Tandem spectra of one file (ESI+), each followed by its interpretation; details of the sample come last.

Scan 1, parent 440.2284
225.1280 31 C16H17O+
253.1235 35
267.1388 35
271.1338 36
285.1490 45
299.1282 33
299.1649 37 C19H23O3+
313.1440 66 C19H21O4+
317.1391 37
327.1599 46 C20H23O4+
331.1547 54 C19H23O5+
345.1334 31
345.1705 85 C20H25O5+ (loss of C2H9NO3)
355.1549 31 C21H23O5+ (loss of CH11NO3)
359.1497 36 C20H23O6+ (loss of C2H11NO2)
363.1434 33
363.1819 34 C20H27O6+ (loss of C2H7NO2)
373.1656 80 C21H25O6+ (loss of CH9NO2)
391.1372 46
391.1765 100 C21H27O7+ (loss of CH7NO)
405.1931 67 C22H29O7+ (loss of H2O + NH3)
423.2095 44
C22H34NO8+; most likely C22H30O8 as [M+NH4]+. No structure assigned. Observed at 8.2 min.

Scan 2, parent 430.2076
173.0963 38 C12H13O+
201.0913 44 C13H13O2+
215.1072 41 C14H15O2+
233.1170 45
243.1022 49
257.1184 39
261.1129 52
275.1283 51
279.1235 34 C15H19O5+
289.1079 62
303.1233 80 C17H19O5+
303.1595 35 C18H23O4+
307.1178 36
317.1391 37 C18H21O5+
321.1339 87 C17H21O6+
331.1181 37 C18H19O6+ (loss of C2H13NO3)
335.1495 71 C18H23O6+ (loss of C2H9NO3)
349.1288 63 C18H21O7+ (loss of C2H11NO2)
353.1602 44 C18H25O7+ (loss of C2H7NO2)
363.1436 64
363.1816 50
381.1548 100 C19H25O8+ (loss of CH7NO)
C20H32NO9+; most likely C20H28O9 as [M+NH4]+. No structure assigned. Observed at 8.2 min.

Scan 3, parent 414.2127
199.1123 33 C14H15O+
227.1074 38 C15H15O2+
231.1023 29
241.1230 41
245.1172 48
259.1335 60
273.1125 38
273.1488 31 C17H21O3+
277.1440 33 C16H21O4+
279.1592 31 C16H23O4+
287.1284 76 C17H19O4+
291.1597 32 C17H23O4+
301.1438 41 C18H21O4+
305.1387 60 C17H21O5+
315.1232 38 C18H19O5+ (loss of C2H13NO3)
319.1547 89 C18H23O5+ (loss of C2H9NO3)
333.1338 46 C18H21O6+ (loss of C2H11NO2)
337.1649 39 C18H25O6+ (loss of C2H7NO2)
347.1494 71 C19H23O6+ (loss of CH9NO2)
365.1600 100 C19H25O7+ (loss of CH7NO)
379.1754 54 C20H27O7+ (loss of H2O + NH3)
397.1895 30
C20H32NO8+; most likely C20H28O8 as [M+NH4]+. No structure assigned. Observed at 8.2 min.

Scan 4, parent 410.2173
241.1221 44
255.1383 48
269.1541 34 C18H21O2+
273.1492 42 C17H21O3+
283.1335 45 C18H19O3+
287.1284 35
287.1647 40 C18H23O3+
297.1489 51 C19H21O3+
301.1440 51 C18H21O4+
315.1225 37
315.1597 79 C19H23O4+ (loss of C2H9NO3)
325.1437 30 C20H21O4+ (loss of CH11NO3)
329.1754 35 C20H25O4+ (loss of CH7NO3)
333.1332 35
333.1702 52 C19H25O5+ (loss of C2H7NO2)
343.1546 71 C20H23O5+ (loss of CH9NO2)
347.1863 42 C20H27O5+ (loss of CH5NO2)
357.1703 32 C21H25O5+ (loss of 2 H2O + NH3)
361.1272 36
361.1653 94 C20H25O6+ (loss of CH7NO)
375.1808 87 C21H27O6+ (loss of H2O + NH3)
393.1927 100 C21H29O7+ (loss of NH3)
C21H32NO7+; most likely C21H28O7 as [M+NH4]+. No structure assigned. Observed at 8.3 min.

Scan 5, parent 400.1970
109.0653 33 C7H9O+
185.0964 32 C13H13O+
203.1069 39 C13H15O2+
213.0913 37 C14H13O2+
217.1222 37 C14H17O2+
231.1019 58
245.1176 75
259.0967 43
263.1285 48 C15H19O4+
273.1128 68 C16H17O4+
277.1439 36 C16H21O4+
291.1235 73 C16H19O5+
305.1387 77 C17H21O5+ (loss of C2H9NO3)
305.1754 32 C18H25O4+ (loss of CH5NO4)
319.1180 53 C17H19O6+ (loss of C2H11NO2)
323.1493 50 C17H23O6+ (loss of C2H7NO2)
333.1333 48
333.1709 37
351.1440 100 C18H23O7+ (loss of CH7NO)
351.1814 34
365.1558 32
365.2011 31
C19H30NO8+; most likely C19H26O8 as [M+NH4]+. No structure assigned. Observed at 8.3 min.

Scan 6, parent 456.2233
227.1079 39 C15H15O2+
241.1230 39 C16H17O2+
255.1021 31
259.1339 38 C16H19O3+
269.1180 52
273.1143 35
283.1337 39
287.1284 48
301.1443 53
311.1281 41 C19H19O4+
315.1230 35
319.1553 39 C18H23O5+
329.1390 74 C19H21O5+
343.1550 38 C20H23O5+
347.1495 54 C19H23O6+
357.1336 35 C20H21O6+ (loss of C2H13NO3)
361.1648 68 C20H25O6+ (loss of C2H9NO3)
375.1443 41 C20H23O7+ (loss of C2H11NO2)
379.1762 47 C20H27O7+ (loss of C2H7NO2)
389.1605 68 C21H25O7+ (loss of CH9NO2)
407.1715 100 C21H27O8+ (loss of CH7NO)
421.1825 49
C22H34NO9+; most likely C22H30O9 as [M+NH4]+. No structure assigned. Observed at 8.3 min.

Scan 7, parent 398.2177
215.1073 39 C14H15O2+
229.1226 49
243.1020 38
243.1386 50
271.1339 57 C17H19O3+
275.1289 40
285.1496 51 C18H21O3+
289.1081 53
289.1445 54 C17H21O4+
303.1234 37 C17H19O5+ (loss of C3H13NO2)
303.1603 81 C18H23O4+ (loss of C2H9NO3)
317.1394 43 C18H21O5+ (loss of C2H11NO2)
321.1336 51 C17H21O6+ (loss of C3H11NO)
321.1710 52 C18H25O5+ (loss of C2H7NO2)
331.1554 82 C19H23O5+ (loss of CH9NO2)
335.1867 41 C19H27O5+ (loss of CH5NO2)
345.1706 38 C20H25O5+ (loss of 2 H2O + NH3)
349.1283 69
349.1662 100 C19H25O6+ (loss of CH7NO)
363.1818 92 C20H27O6+ (loss of H2O + NH3)
381.1535 36
381.1919 70 C20H29O7+ (loss of NH3)
C20H32NO7+; most likely C20H28O7 as [M+NH4]+. No structure assigned. Observed at 8.3 min.

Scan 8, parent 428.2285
99.0447 38 C5H7O2+
227.1078 34 C15H15O2+
241.1226 39
255.1385 60
259.1330 37
273.1485 39
283.1333 74 C18H19O3+
287.1284 33
287.1645 34 C18H23O3+
301.1438 74 C18H21O4+
311.1279 34
315.1594 81 C19H23O4+
319.1544 51 C18H23O5+
329.1389 56 C19H21O5+ (loss of C2H13NO3)
333.1698 63 C19H25O5+ (loss of C2H9NO3)
343.1541 40
347.1492 35 C19H23O6+ (loss of C2H11NO2)
361.1650 87 C20H25O6+ (loss of CH9NO2)
379.1372 37
379.1758 100 C20H27O7+ (loss of CH7NO)
393.1926 100 C21H29O7+ (loss of H2O + NH3)
411.2080 34
C21H34NO8+; most likely C21H30O8 as [M+NH4]+. No structure assigned. Observed at 8.4 min.

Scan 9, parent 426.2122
211.1124 33 C15H15O+
229.1224 34 C15H17O2+
239.1076 38
243.1384 37 C16H19O2+
253.1235 37
257.1175 39
271.1334 71
285.1127 31
285.1489 38 C18H21O3+
289.1438 35 C17H21O4+
299.1284 62 C18H19O4+
303.1596 34 C18H23O4+
313.1438 40 C19H21O4+
317.1388 67 C18H21O5+
331.1545 82 C19H23O5+ (loss of C2H9NO3)
345.1336 36 C19H21O6+ (loss of C2H11NO2)
349.1649 47 C19H25O6+ (loss of C2H7NO2)
359.1490 73
363.1804 41 C20H27O6+ (loss of CH5NO2)
377.1600 100 C20H25O7+ (loss of CH7NO)
391.1726 55
409.1860 55 C21H29O8+ (loss of NH3)
C21H32NO8+; most likely C21H28O8 as [M+NH4]+. No structure assigned. Observed at 8.4 min.

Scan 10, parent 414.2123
199.1124 30 C14H15O+
217.1220 33
227.1075 40 C15H15O2+
241.1234 29
245.1175 50
255.1017 31
259.1332 60
273.1121 33
273.1487 29 C17H21O3+
277.1440 31 C16H21O4+
287.1283 75 C17H19O4+
291.1592 29 C17H23O4+
301.1436 35 C18H21O4+
305.1386 71 C17H21O5+
315.1232 36 C18H19O5+ (loss of C2H13NO3)
319.1546 83 C18H23O5+ (loss of C2H9NO3)
333.1336 53 C18H21O6+ (loss of C2H11NO2)
337.1648 43 C18H25O6+ (loss of C2H7NO2)
347.1491 67 C19H23O6+ (loss of CH9NO2)
365.1600 100 C19H25O7+ (loss of CH7NO)
379.1739 53
397.1877 36 C20H29O8+ (loss of NH3)
C20H32NO8+; most likely C20H28O8 as [M+NH4]+. No structure assigned. Observed at 8.4 min.

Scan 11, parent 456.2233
227.1077 38 C15H15O2+
259.1331 35 C16H19O3+
269.1173 45
283.1332 41
287.1281 47
297.1125 40
301.1434 39
311.1279 38
315.1230 45
329.1387 71 C19H21O5+
333.1333 33
343.1542 36 C20H23O5+
347.1492 63 C19H23O6+
357.1333 42
361.1642 67
365.1602 36 C19H25O7+ (loss of C3H9NO2)
375.1434 49
379.1765 47 C20H27O7+ (loss of C2H7NO2)
389.1571 76
407.1702 100 C21H27O8+ (loss of CH7NO)
421.1809 49
439.1966 34 C22H31O9+ (loss of NH3)
C22H34NO9+; most likely C22H30O9 as [M+NH4]+. No structure assigned. Observed at 8.4 min.

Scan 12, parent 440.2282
225.1286 31 C16H17O+
253.1237 34
267.1389 34
271.1337 35
285.1494 57
295.1339 34 C19H19O3+
299.1287 33
303.1598 31 C18H23O4+
313.1442 64 C19H21O4+
317.1391 30
317.1760 29 C19H25O4+
327.1602 41 C20H23O4+
331.1546 49 C19H23O5+
341.1389 32 C20H21O5+ (loss of C2H13NO3)
345.1704 77 C20H25O5+ (loss of C2H9NO3)
359.1493 36 C20H23O6+ (loss of C2H11NO2)
363.1826 34 C20H27O6+ (loss of C2H7NO2)
373.1653 65 C21H25O6+ (loss of CH9NO2)
391.1371 28
391.1761 100 C21H27O7+ (loss of CH7NO)
405.1928 58 C22H29O7+ (loss of H2O + NH3)
423.2073 40
C22H34NO8+; most likely C22H30O8 as [M+NH4]+. No structure assigned. Observed at 8.4 min.

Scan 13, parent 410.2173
241.1229 45
255.1379 54
259.1335 34 C16H19O3+
269.1530 39
283.1333 48 C18H19O3+
287.1286 34
287.1647 33 C18H23O3+
297.1490 51 C19H21O3+
301.1440 62 C18H21O4+
315.1234 32 C18H19O5+ (loss of C3H13NO2)
315.1596 83 C19H23O4+ (loss of C2H9NO3)
319.1548 65 C18H23O5+ (loss of C3H9NO2)
329.1387 41 C19H21O5+ (loss of C2H11NO2)
329.1758 34 C20H25O4+ (loss of CH7NO3)
333.1333 33
333.1704 49 C19H25O5+ (loss of C2H7NO2)
343.1549 80 C20H23O5+ (loss of CH9NO2)
347.1861 49 C20H27O5+ (loss of CH5NO2)
361.1274 44
361.1656 97 C20H25O6+ (loss of CH7NO)
375.1808 100 C21H27O6+ (loss of H2O + NH3)
393.1938 71
C21H32NO7+; most likely C21H28O7 as [M+NH4]+. No structure assigned. Observed at 8.5 min.

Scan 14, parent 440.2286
253.1232 34
257.1172 33
267.1389 39
271.1338 41
285.1130 35
285.1494 59
299.1286 41
299.1649 37 C19H23O3+
303.1599 33 C18H23O4+
313.1442 72 C19H21O4+
317.1392 32
327.1599 44 C20H23O4+
331.1546 57 C19H23O5+
341.1391 34 C20H21O5+ (loss of C2H13NO3)
345.1706 83 C20H25O5+ (loss of C2H9NO3)
355.1546 34 C21H23O5+ (loss of CH11NO3)
359.1492 38 C20H23O6+ (loss of C2H11NO2)
363.1824 40 C20H27O6+ (loss of C2H7NO2)
373.1655 86 C21H25O6+ (loss of CH9NO2)
391.1765 100 C21H27O7+ (loss of CH7NO)
405.1912 76 C22H29O7+ (loss of H2O + NH3)
423.2056 47
C22H34NO8+; most likely C22H30O8 as [M+NH4]+. No structure assigned. Observed at 8.5 min.

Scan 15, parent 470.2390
145.0861 100 C7H13O3+
227.1078 27 C15H15O2+
241.1226 28 C16H17O2+
255.1035 28 C16H15O3+
269.1177 31
283.1334 31
297.1491 33
301.1442 33
315.1236 30
315.1600 36
325.1440 31 C20H21O4+
329.1389 33
343.1551 51 C20H23O5+
357.1706 27 C21H25O5+
361.1272 33
361.1661 29 C20H25O6+
371.1496 29 C21H23O6+ (loss of C2H13NO3)
375.1825 46 C21H27O6+ (loss of C2H9NO3)
403.1765 54 C22H27O7+ (loss of CH9NO2)
421.1461 31
421.1946 53
435.2032 40 C23H31O8+ (loss of H2O + NH3)
C23H36NO9+; most likely C23H32O9 as [M+NH4]+. No structure assigned. Observed at 8.5 min.

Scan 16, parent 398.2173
225.1282 31
229.1229 36
243.1016 35
243.1382 47
261.1127 32
261.1476 31
271.1332 56 C17H19O3+
285.1488 46 C18H21O3+
289.1073 47
289.1434 44
303.1227 34
303.1594 80 C18H23O4+ (loss of C2H9NO3)
307.1544 43 C17H23O5+ (loss of C3H9NO2)
317.1387 31 C18H21O5+ (loss of C2H11NO2)
321.1328 31
321.1700 54 C18H25O5+ (loss of C2H7NO2)
331.1543 62 C19H23O5+ (loss of CH9NO2)
335.1860 37 C19H27O5+ (loss of CH5NO2)
349.1271 55
349.1650 100 C19H25O6+ (loss of CH7NO)
363.1805 68 C20H27O6+ (loss of H2O + NH3)
381.1928 58 C20H29O7+ (loss of NH3)
C20H32NO7+; most likely C20H28O7 as [M+NH4]+. No structure assigned. Observed at 8.5 min.

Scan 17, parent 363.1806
115.0758 39 C6H11O2+
143.0705 66 C7H11O3+
145.1015 38 C11H13+
211.1126 42 C15H15O+
215.1070 45 C14H15O2+
225.1287 47 C16H17O+
229.1224 53 C15H17O2+
243.1009 46
243.1383 64 C16H19O2+
253.1229 42 C17H17O2+
257.1185 41 C16H17O3+
257.1538 64 C17H21O2+
267.1382 43 C18H19O2+ (loss of C2H8O4)
271.0973 38
271.1332 65 C17H19O3+ (loss of C3H8O3)
285.1489 92 C18H21O3+ (loss of C2H6O3)
303.1594 72 C18H23O4+ (loss of C2H4O2)
313.1435 54
317.1757 39 C19H25O4+ (loss of CH2O2)
331.1546 71 C19H23O5+ (loss of CH4O)
345.1699 63 C20H25O5+ (loss of H2O)
363.1799 100 precursor
The ion is C20H27O6+. Observed at 8.5 min.

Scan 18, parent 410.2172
129.0550 7 C6H9O3+
193.0499 100 C10H9O4+
241.1223 9
249.1121 7
255.1383 11
269.1520 8
273.1498 9 C17H21O3+
283.1342 19 C18H19O3+
287.1331 8
287.1655 8 C18H23O3+
297.1497 10 C19H21O3+
301.1451 15 C18H21O4+
315.1238 9 C18H19O5+ (loss of C3H13NO2)
315.1609 24 C19H23O4+ (loss of C2H9NO3)
329.1399 8 C19H21O5+ (loss of C2H11NO2)
333.1714 15 C19H25O5+ (loss of C2H7NO2)
343.1557 22 C20H23O5+ (loss of CH9NO2)
347.1871 11 C20H27O5+ (loss of CH5NO2)
361.1281 9
361.1668 27 C20H25O6+ (loss of CH7NO)
375.1819 17 C21H27O6+ (loss of H2O + NH3)
393.1924 24 C21H29O7+ (loss of NH3)
C21H32NO7+; most likely C21H28O7 as [M+NH4]+. No structure assigned. Observed at 8.6 min.

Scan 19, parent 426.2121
229.1227 39 C15H17O2+
239.1078 28
243.1381 38 C16H19O2+
253.1231 31
257.1176 40
271.1334 57
285.1127 35
285.1487 32 C18H21O3+
289.1441 37 C17H21O4+
299.1283 69 C18H19O4+
303.1597 40 C18H23O4+
313.1439 31 C19H21O4+
317.1388 64 C18H21O5+
331.1543 75 C19H23O5+ (loss of C2H9NO3)
331.1914 29 C20H27O4+ (loss of CH5NO4)
345.1338 39 C19H21O6+ (loss of C2H11NO2)
349.1649 51 C19H25O6+ (loss of C2H7NO2)
359.1490 62
359.1868 33
377.1598 100 C20H25O7+ (loss of CH7NO)
391.1707 45
409.1836 47
C21H32NO8+; most likely C21H28O8 as [M+NH4]+. No structure assigned. Observed at 8.6 min.

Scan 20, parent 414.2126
199.1122 36 C14H15O+
217.1223 28 C14H17O2+
227.1074 45 C15H15O2+
231.1380 25 C15H19O2+
241.1224 28
245.1175 45
255.1018 27
259.1334 58
269.1178 25 C17H17O3+
273.1129 47
287.1284 74 C17H19O4+
291.1595 28 C17H23O4+
301.1440 33 C18H21O4+
305.1389 65 C17H21O5+
315.1231 31 C18H19O5+ (loss of C2H13NO3)
319.1548 73 C18H23O5+ (loss of C2H9NO3)
333.1338 50 C18H21O6+ (loss of C2H11NO2)
337.1649 39 C18H25O6+ (loss of C2H7NO2)
347.1494 51 C19H23O6+ (loss of CH9NO2)
365.1602 100 C19H25O7+ (loss of CH7NO)
379.1758 44 C20H27O7+ (loss of H2O + NH3)
397.1873 29 C20H29O8+ (loss of NH3)
C20H32NO8+; most likely C20H28O8 as [M+NH4]+. No structure assigned. Observed at 8.6 min.

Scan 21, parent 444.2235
133.0323 49
173.0959 34 C12H13O+
215.1067 51 C14H15O2+
229.1228 46 C15H17O2+
243.1017 43 C15H15O3+
257.1171 47
261.1120 40
271.1333 35
275.1281 53
285.1124 46
289.1076 38
289.1439 41
299.1281 36 C18H19O4+
303.1233 58
317.1389 71 C18H21O5+
335.1495 53 C18H23O6+
345.1335 39 C19H21O6+ (loss of C2H13NO3)
349.1649 46 C19H25O6+ (loss of C2H9NO3)
363.1441 61 C19H23O7+ (loss of C2H11NO2)
367.1762 40 C19H27O7+ (loss of C2H7NO2)
377.1584 62
395.1715 100 C20H27O8+ (loss of CH7NO)
The ion is C21H34NO9+. Observed at 8.6 min.

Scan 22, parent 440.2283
211.1125 28 C15H15O+
243.1385 35 C16H19O2+
253.1232 37
267.1382 33
271.1334 44
285.1126 30
285.1489 62
299.1283 40
299.1643 33 C19H23O3+
303.1593 31 C18H23O4+
313.1438 74 C19H21O4+
317.1385 30
327.1596 41 C20H23O4+
331.1543 64 C19H23O5+
345.1701 78 C20H25O5+ (loss of C2H9NO3)
359.1487 36
363.1812 41 C20H27O6+ (loss of C2H7NO2)
373.1647 76 C21H25O6+ (loss of CH9NO2)
391.1279 30
391.1775 100 C21H27O7+ (loss of CH7NO)
405.1913 74 C22H29O7+ (loss of H2O + NH3)
423.2072 47
C22H34NO8+; most likely C22H30O8 as [M+NH4]+. No structure assigned. Observed at 8.6 min.

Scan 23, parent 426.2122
211.1122 37 C15H15O+
229.1226 44 C15H17O2+
239.1079 32
243.1381 37 C16H19O2+
257.1180 42
271.1337 57
285.1132 33
285.1495 35 C18H21O3+
289.1443 33 C17H21O4+
299.1287 58 C18H19O4+
303.1599 34 C18H23O4+
313.1436 40 C19H21O4+
317.1393 66 C18H21O5+
331.1548 72 C19H23O5+ (loss of C2H9NO3)
345.1341 41 C19H21O6+ (loss of C2H11NO2)
349.1652 54 C19H25O6+ (loss of C2H7NO2)
359.1492 65 C20H23O6+ (loss of CH9NO2)
359.1870 36
363.1813 31 C20H27O6+ (loss of CH5NO2)
377.1604 100 C20H25O7+ (loss of CH7NO)
391.1719 52
409.1830 52
C21H32NO8+; most likely C21H28O8 as [M+NH4]+. No structure assigned. Observed at 8.7 min.

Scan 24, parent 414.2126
167.0706 63 C9H11O3+
195.1016 55 C11H15O3+
199.1120 31 C14H15O+
217.1224 35 C14H17O2+
227.1075 42 C15H15O2+
231.1014 31
231.1379 34 C15H19O2+
245.1174 50
259.1334 67
273.1122 44
273.1487 30 C17H21O3+
277.1436 33 C16H21O4+
287.1281 68 C17H19O4+
291.1231 31
305.1385 71 C17H21O5+
315.1226 42
319.1544 71 C18H23O5+ (loss of C2H9NO3)
333.1335 60 C18H21O6+ (loss of C2H11NO2)
337.1644 44
347.1491 62 C19H23O6+ (loss of CH9NO2)
365.1597 100 C19H25O7+ (loss of CH7NO)
379.1759 47 C20H27O7+ (loss of H2O + NH3)
C20H32NO8+; most likely C20H28O8 as [M+NH4]+. No structure assigned. Observed at 8.7 min.

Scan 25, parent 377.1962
145.1015 45 C11H13+
157.1016 48 C12H13+
173.0966 49 C12H13O+
187.1117 44 C13H15O+
197.0970 44 C14H13O+
211.1121 53 C15H15O+
225.1282 55 C16H17O+
229.1229 52 C15H17O2+
239.1075 54
239.1435 50 C17H19O+
257.1167 68
257.1550 59 C17H21O2+
267.1400 44
271.1691 47
281.1537 50 C19H21O2+ (loss of C2H8O4)
285.1132 47
285.1490 67 C18H21O3+ (loss of C3H8O3)
299.1646 93 C19H23O3+ (loss of C2H6O3)
327.1598 100 C20H23O4+ (loss of CH6O2)
345.1706 70 C20H25O5+ (loss of CH4O)
359.1859 87 C21H27O5+ (loss of H2O)
377.1969 95 precursor
The ion is C21H29O6+. May be an in-source fragment. Observed at 8.7 min.

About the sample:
Source given for the study: environmental samples
Instrument: Q Exactive
This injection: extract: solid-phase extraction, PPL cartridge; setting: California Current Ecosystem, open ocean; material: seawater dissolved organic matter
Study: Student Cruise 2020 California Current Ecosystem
